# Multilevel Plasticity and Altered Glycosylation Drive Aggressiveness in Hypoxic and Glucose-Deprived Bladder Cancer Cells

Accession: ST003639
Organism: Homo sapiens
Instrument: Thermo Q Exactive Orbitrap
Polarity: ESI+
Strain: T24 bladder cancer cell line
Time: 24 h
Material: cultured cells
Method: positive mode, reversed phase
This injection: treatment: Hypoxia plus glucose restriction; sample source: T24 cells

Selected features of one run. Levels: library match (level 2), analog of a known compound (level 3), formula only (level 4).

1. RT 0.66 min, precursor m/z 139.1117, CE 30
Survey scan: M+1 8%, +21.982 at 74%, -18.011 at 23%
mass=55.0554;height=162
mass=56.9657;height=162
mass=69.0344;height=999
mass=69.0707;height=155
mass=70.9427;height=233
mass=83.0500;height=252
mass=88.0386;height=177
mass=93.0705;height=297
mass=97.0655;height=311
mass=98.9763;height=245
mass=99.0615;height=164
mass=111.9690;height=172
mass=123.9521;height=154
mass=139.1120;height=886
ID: The ion is C9H15O+.
Possible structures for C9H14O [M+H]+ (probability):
Isophorone, CC1=CC(=O)CC(C)(C)C1: 0.09
nona-1,3-dien-1-one, CCCCCC=CC=C=O: 0.07
5-ethyl-3-methylcyclohex-2-en-1-one, CCC1CC(=O)C=C(C)C1: 0.05
2-pentylfuran, CCCCCc1ccco1: 0.04
6-ethyl-3-methylcyclohex-2-en-1-one, CCC1CCC(C)=CC1=O: 0.04
other: 0.71
Peak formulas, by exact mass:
55.0554 C4H7+ (C5H8O lost)
69.0344 C4H5O+ (C5H10 lost)
69.0707 C5H9+ (C4H6O lost)
83.0500 C5H7O+ (C4H8 lost)
93.0705 C7H9+ (C2H6O lost)
97.0655 C6H9O+ (C3H6 lost)
139.1120 C9H15O+ (precursor)

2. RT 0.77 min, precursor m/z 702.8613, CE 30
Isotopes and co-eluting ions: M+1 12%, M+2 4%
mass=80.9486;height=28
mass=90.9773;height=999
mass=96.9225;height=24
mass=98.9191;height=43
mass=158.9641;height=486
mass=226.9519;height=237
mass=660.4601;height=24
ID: No confident match or formula.

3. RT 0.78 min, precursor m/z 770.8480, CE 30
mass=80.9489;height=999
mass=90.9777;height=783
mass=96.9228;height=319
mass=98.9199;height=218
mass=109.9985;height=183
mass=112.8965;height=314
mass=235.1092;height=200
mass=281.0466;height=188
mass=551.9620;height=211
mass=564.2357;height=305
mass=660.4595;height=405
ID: Unassigned.

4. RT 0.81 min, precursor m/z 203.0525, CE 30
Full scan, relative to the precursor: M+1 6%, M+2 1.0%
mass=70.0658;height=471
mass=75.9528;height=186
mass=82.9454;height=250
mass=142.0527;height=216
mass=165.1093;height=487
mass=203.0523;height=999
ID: Not annotated.

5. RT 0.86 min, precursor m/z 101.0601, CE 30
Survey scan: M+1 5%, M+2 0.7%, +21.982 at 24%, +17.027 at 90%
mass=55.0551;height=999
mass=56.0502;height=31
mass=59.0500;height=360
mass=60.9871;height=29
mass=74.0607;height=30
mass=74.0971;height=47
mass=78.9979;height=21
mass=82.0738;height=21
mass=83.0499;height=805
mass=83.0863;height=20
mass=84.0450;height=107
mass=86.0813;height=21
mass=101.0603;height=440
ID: The ion is C5H9O2+.
Peak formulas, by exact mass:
55.0551 C4H7+ (CH2O2 lost)
59.0500 C3H7O+ (C2H2O lost)
83.0499 C5H7O+ (H2O lost)
101.0603 C5H9O2+ (precursor)

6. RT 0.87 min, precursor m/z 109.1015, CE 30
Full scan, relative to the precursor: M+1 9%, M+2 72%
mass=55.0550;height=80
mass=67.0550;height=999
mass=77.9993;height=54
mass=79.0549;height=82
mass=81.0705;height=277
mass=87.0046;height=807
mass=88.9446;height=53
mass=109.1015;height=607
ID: The ion is C8H13+.
Peak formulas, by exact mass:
55.0550 C4H7+ (C4H6 lost)
67.0550 C5H7+ (C3H6 lost)
79.0549 C6H7+ (C2H6 lost)
81.0705 C6H9+ (C2H4 lost)
109.1015 C8H13+ (precursor)

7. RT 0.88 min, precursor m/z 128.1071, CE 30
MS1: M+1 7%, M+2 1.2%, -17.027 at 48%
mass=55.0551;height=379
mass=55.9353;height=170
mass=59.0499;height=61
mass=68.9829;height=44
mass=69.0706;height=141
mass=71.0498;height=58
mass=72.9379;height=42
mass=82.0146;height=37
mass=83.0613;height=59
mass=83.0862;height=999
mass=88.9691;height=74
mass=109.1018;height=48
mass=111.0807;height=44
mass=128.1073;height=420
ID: The ion is C7H14NO+.
Peak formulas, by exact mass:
55.0551 C4H7+ (C3H7NO lost)
59.0499 C3H7O+ (C4H7N lost)
69.0706 C5H9+ (C2H5NO lost)
71.0498 C4H7O+ (C3H7N lost)
83.0862 C6H11+ (CH3NO lost)
111.0807 C7H11O+ (NH3 lost)
128.1073 C7H14NO+ (precursor)

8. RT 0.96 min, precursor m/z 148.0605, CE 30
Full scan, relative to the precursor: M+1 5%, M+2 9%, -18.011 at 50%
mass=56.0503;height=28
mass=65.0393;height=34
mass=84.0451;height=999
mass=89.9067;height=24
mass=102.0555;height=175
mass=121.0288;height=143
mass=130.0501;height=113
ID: Putatively glutamic acid (C5H9NO4, [M+H]+): NC(CCC(=O)O)C(=O)O Isomers are not excluded. (Organic acids and derivatives / Carboxylic acids and derivatives).
Peak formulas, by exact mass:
56.0503 C3H6N+ (C2H4O4 lost)
84.0451 C4H6NO+ (CH2O2 + H2O lost)
102.0555 C4H8NO2+ (CH2O2 lost)
130.0501 C5H8NO3+ (H2O lost)

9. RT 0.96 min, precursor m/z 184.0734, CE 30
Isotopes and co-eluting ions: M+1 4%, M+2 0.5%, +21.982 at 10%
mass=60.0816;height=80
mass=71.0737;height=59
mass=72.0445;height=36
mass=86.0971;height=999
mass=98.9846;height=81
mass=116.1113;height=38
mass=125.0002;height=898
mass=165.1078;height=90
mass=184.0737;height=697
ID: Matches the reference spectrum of Phosphocholine. Formula C5H15NO4P, ion [M]+, structure C[N+](C)(C)CCOP(=O)(O)O. Belongs to Organic nitrogen compounds > Organonitrogen compounds.
Peak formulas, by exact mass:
60.0816 C3H10N+ protonated trimethylamine
86.0971 C5H12N+ (H3PO4 lost)
98.9846 H4O4P+ (C5H11N lost)
125.0002 C2H6O4P+ (C3H9N lost)
184.0737 C5H15NO4P+ (precursor)

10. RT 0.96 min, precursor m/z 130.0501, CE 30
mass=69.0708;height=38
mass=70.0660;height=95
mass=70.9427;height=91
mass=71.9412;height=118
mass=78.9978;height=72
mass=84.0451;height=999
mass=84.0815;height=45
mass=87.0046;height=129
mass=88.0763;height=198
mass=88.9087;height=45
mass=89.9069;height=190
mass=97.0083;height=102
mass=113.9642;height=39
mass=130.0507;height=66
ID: The ion is C5H8NO3+.
Possible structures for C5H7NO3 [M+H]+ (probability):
Pyroglutamic acid, O=C1CCC(C(=O)O)N1: 0.07
4-Oxoproline, O=C1CNC(C(=O)O)C1: 0.05
[(2R)-5-oxopyrrolidin-2-yl] formate, O=COC1CCC(=O)N1: 0.04
other: 0.84
Peak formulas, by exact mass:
84.0451 C4H6NO+ (CH2O2 lost)
130.0507 C5H8NO3+ (precursor)

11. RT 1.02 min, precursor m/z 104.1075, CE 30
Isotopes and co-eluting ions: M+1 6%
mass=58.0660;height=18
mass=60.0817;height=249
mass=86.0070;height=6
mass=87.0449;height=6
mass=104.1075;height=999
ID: [M]+ of C5H14NO: Choline, C[N+](C)(C)CCO. Likely class: Organonitrogen compounds.
Possible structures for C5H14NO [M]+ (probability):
Choline, C[N+](C)(C)CCO: 0.93
other: 0.07
Peak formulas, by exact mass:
58.0660 C3H8N+ dimethyliminium
60.0817 C3H10N+ protonated trimethylamine
104.1075 C5H14NO+ (precursor)

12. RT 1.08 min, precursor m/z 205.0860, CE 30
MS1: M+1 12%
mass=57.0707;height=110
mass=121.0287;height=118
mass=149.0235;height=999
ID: The ion is C12H13O3+.
Possible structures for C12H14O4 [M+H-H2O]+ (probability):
Diethyl phthalate, CCOC(=O)c1ccccc1C(=O)OCC: 0.27
Monobutyl phthalate, CCCCOC(=O)c1ccccc1C(=O)O: 0.05
other: 0.68
Peak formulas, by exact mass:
57.0707 C4H9+
121.0287 C7H5O2+ (C5H8O lost)
149.0235 C8H5O3+ (C4H8 lost)

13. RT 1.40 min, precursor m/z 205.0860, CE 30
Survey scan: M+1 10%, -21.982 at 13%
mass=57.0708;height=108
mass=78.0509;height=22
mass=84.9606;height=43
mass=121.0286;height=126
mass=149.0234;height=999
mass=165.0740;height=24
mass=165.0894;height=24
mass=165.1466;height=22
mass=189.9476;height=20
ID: The ion is C12H13O3+. Likely class: Benzene and substituted derivatives.
Peak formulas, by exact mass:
57.0708 C4H9+
121.0286 C7H5O2+ (C5H8O lost)
149.0234 C8H5O3+ (C4H8 lost)

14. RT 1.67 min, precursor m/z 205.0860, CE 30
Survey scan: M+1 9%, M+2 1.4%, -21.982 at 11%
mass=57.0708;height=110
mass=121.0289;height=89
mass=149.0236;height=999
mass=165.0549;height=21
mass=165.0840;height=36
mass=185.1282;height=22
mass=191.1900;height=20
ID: The ion is C12H13O3+. Likely class: Benzene and substituted derivatives.
Peak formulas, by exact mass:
57.0708 C4H9+
121.0289 C7H5O2+ (C5H8O lost)
149.0236 C8H5O3+ (C4H8 lost)

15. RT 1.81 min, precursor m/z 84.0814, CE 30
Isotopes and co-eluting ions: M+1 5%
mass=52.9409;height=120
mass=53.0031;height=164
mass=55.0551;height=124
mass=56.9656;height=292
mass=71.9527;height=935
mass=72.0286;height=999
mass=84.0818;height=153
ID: Unassigned.

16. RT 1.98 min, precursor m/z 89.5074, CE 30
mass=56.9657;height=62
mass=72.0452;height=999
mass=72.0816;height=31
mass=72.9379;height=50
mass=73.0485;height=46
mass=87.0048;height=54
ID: No confident match or formula.

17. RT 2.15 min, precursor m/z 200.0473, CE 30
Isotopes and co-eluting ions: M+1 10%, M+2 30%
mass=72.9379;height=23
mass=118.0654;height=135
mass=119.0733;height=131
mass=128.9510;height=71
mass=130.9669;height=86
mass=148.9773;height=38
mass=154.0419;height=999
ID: [M+H]+, C9H10ClNO2, NC(Cc1ccc(Cl)cc1)C(=O)O, Fenclonine [level 2].
Peak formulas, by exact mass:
118.0654 C8H8N+ (CH3ClO2 lost)
119.0733 C8H9N+•
154.0419 C8H9ClN+ (CH2O2 lost)

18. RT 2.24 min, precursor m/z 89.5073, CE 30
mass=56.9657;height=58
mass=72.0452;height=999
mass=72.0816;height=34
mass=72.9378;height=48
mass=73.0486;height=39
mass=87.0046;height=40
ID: No confident match or formula.

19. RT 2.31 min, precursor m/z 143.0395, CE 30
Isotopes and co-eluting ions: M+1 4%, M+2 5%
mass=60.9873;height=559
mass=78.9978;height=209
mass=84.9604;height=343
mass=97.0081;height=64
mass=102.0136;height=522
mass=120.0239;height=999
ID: Unknown.

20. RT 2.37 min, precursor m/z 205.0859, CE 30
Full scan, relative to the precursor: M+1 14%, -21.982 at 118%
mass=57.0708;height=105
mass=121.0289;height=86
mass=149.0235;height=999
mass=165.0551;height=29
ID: The ion is C12H13O3+.
Possible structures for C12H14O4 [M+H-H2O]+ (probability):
Diethyl phthalate, CCOC(=O)c1ccccc1C(=O)OCC: 0.27
Monobutyl phthalate, CCCCOC(=O)c1ccccc1C(=O)O: 0.07
other: 0.66
Peak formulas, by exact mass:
57.0708 C4H9+
121.0289 C7H5O2+ (C5H8O lost)
149.0235 C8H5O3+ (C4H8 lost)

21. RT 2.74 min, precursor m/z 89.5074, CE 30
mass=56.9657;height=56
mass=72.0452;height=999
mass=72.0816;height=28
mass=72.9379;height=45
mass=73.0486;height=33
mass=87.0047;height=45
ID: No confident match or formula.

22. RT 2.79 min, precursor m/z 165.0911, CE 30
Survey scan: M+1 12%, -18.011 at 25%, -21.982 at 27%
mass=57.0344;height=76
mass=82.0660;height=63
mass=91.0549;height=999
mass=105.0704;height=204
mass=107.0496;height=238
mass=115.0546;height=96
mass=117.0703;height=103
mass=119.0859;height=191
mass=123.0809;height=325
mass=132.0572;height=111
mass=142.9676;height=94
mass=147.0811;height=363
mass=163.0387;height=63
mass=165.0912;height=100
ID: C10H13O2+; most likely C10H12O2 as [M+H]+. No structure assigned.
Possible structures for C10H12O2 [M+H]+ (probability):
p-Methoxy coumaryl alcohol, COc1ccc(C=CCO)cc1: 0.29
Eugenol, C=CCc1ccc(O)c(OC)c1: 0.08
other: 0.63
Peak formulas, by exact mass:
57.0344 C3H5O+
91.0549 C7H7+ (C3H6O2 lost)
105.0704 C8H9+ (C2H4O2 lost)
107.0496 C7H7O+ (C3H6O lost)
115.0546 C9H7+ (CH6O2 lost)
117.0703 C9H9+ (CH4O2 lost)
119.0859 C9H11+ (CH2O2 lost)
123.0809 C8H11O+ (C2H2O lost)
132.0572 C9H8O+•
147.0811 C10H11O+ (H2O lost)
165.0912 C10H13O2+ (precursor)

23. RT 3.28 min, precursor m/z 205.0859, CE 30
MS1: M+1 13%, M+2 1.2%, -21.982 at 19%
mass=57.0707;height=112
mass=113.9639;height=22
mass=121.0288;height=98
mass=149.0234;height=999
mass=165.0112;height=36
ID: The ion is C12H13O3+.
Peak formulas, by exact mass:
57.0707 C4H9+
121.0288 C7H5O2+ (C5H8O lost)
149.0234 C8H5O3+ (C4H8 lost)

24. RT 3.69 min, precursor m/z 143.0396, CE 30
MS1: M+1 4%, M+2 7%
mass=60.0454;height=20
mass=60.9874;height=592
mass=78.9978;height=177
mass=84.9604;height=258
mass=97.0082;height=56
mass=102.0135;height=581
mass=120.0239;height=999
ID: No confident match or formula.

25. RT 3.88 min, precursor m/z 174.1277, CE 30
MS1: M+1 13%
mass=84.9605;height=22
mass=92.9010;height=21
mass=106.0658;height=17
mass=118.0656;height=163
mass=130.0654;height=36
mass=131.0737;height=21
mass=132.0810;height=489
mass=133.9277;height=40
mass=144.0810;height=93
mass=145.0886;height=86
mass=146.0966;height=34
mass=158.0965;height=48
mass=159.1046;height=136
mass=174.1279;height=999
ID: Level 2: 2,2,4-Trimethyl-1,2-dihydroquinoline | C12H15N | [M+H]+ | CC1=CC(C)(C)Nc2ccccc21. (Organoheterocyclic compounds / Quinolines and derivatives).
Peak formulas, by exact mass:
118.0656 C8H8N+ (C4H8 lost)
132.0810 C9H10N+ (C3H6 lost)
144.0810 C10H10N+ (C2H6 lost)
145.0886 C10H11N+•
158.0965 C11H12N+ (CH4 lost)
159.1046 C11H13N+•
174.1279 C12H16N+ (precursor)

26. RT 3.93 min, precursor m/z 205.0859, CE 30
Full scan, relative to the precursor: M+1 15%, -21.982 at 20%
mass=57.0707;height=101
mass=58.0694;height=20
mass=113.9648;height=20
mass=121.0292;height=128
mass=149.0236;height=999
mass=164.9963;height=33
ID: The ion is C12H13O3+. Likely class: Benzene and substituted derivatives.
Peak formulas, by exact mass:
57.0707 C4H9+
121.0292 C7H5O2+ (C5H8O lost)
149.0236 C8H5O3+ (C4H8 lost)

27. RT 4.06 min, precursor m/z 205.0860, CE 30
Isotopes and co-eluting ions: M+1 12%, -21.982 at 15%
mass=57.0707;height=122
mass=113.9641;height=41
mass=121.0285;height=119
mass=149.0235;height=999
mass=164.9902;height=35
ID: The ion is C12H13O3+. Likely class: Benzene and substituted derivatives.
Peak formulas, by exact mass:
57.0707 C4H9+
121.0285 C7H5O2+ (C5H8O lost)
149.0235 C8H5O3+ (C4H8 lost)

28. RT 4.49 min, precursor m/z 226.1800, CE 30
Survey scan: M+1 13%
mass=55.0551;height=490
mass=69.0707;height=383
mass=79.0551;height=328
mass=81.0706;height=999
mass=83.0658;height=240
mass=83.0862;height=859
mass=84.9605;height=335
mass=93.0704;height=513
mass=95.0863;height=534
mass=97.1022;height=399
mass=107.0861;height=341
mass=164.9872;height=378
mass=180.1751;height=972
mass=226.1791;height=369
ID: The ion is C13H24NO2+.
Peak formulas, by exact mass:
55.0551 C4H7+
69.0707 C5H9+
79.0551 C6H7+
81.0706 C6H9+
83.0862 C6H11+
93.0704 C7H9+
95.0863 C7H11+
97.1022 C7H13+
107.0861 C8H11+
180.1751 C12H22N+ (CH2O2 lost)
226.1791 C13H24NO2+ (precursor)

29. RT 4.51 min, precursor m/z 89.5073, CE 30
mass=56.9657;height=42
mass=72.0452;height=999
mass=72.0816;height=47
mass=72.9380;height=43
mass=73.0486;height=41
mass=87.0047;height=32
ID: Unassigned.

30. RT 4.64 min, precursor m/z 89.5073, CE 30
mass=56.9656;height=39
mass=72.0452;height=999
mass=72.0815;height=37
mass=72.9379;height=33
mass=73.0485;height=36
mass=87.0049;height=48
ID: Unknown.

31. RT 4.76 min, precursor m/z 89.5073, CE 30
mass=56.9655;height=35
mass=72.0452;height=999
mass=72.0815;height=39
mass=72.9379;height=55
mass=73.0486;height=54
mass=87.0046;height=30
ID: No annotation.

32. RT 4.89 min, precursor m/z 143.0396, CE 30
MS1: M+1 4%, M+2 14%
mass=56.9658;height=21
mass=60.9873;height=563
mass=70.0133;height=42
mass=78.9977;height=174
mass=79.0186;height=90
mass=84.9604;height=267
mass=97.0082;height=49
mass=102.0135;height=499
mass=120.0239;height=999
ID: Unassigned.

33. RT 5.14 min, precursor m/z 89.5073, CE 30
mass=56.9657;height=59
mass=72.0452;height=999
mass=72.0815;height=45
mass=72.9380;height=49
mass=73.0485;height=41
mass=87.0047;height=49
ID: No annotation.
